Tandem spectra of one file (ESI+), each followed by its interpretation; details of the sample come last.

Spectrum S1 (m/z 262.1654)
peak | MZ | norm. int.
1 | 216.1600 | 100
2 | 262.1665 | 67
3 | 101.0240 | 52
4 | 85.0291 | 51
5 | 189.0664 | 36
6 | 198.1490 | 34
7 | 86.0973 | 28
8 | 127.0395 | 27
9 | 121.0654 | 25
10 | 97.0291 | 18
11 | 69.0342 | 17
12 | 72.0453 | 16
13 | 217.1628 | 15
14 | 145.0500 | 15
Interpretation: C12H24NO5+; most likely C12H23NO5 as [M+H]+. No structure assigned. Retention 5.4 min.
Peak formulas, by exact mass: 262.1665 C12H24NO5+ (precursor); 216.1600 C11H22NO3+; 198.1490 C11H20NO2+; 145.0500 C6H9O4+; 127.0395 C6H7O3+; 121.0654 C8H9O+; 101.0240 C4H5O3+; 97.0291 C5H5O2+; 86.0973 C5H12N+; 85.0291 C4H5O2+; 72.0453 C3H6NO+; 69.0342 C4H5O+

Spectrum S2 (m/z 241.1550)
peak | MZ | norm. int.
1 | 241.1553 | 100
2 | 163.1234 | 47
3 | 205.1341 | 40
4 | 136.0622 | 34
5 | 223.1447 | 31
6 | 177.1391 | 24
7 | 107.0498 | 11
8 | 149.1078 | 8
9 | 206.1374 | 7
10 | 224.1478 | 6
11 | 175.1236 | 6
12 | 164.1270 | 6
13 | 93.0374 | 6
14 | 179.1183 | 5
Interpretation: C12H21N2O3+; most likely C12H20N2O3 as [M+H]+. No structure assigned. Likely class: Diazines. Retention 5.5 min.
Candidates for C12H20N2O3 [M+H]+, with the chance of each: 4-(5-butylpyrazin-2-yl)butane-1,2,3-triol, CCCCc1cnc(CC(O)C(O)CO)cn1 (21%); 4-(6-butylpyrazin-2-yl)butane-1,2,3-triol, CCCCc1cncc(CC(O)C(O)CO)n1 (11%); none of these (68%)
Peak formulas, by exact mass: 241.1553 C12H21N2O3+ (precursor); 223.1447 C12H19N2O2+; 205.1341 C12H17N2O+; 179.1183 C10H15N2O+; 177.1391 C11H17N2+; 175.1236 C11H15N2+; 163.1234 C10H15N2+; 149.1078 C9H13N2+; 107.0498 C7H7O+

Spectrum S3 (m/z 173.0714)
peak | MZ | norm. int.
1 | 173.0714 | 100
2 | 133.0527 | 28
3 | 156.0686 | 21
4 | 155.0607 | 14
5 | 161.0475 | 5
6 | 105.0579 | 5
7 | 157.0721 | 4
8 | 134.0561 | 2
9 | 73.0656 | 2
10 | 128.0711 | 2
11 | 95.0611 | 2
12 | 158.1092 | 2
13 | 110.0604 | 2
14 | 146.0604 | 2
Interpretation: C10H9N2O+; most likely C10H8N2O as [M+H]+. No structure assigned. Retention 5.5 min.
Candidates for C10H8N2O [M+H]+, with the chance of each: 4-quinolylaldoxime, ON=Cc1ccnc2ccccc12 (10%); none of these (90%)
Peak formulas, by exact mass: 173.0714 C10H9N2O+ (precursor); 156.0686 C10H8N2+•; 155.0607 C10H7N2+; 146.0604 C9H8NO+; 133.0527 C8H7NO+•; 105.0579 C7H7N+•

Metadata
Organism: Cyrtopodium glutiniferum
Acquired on: Q Exactive Plus
Preparation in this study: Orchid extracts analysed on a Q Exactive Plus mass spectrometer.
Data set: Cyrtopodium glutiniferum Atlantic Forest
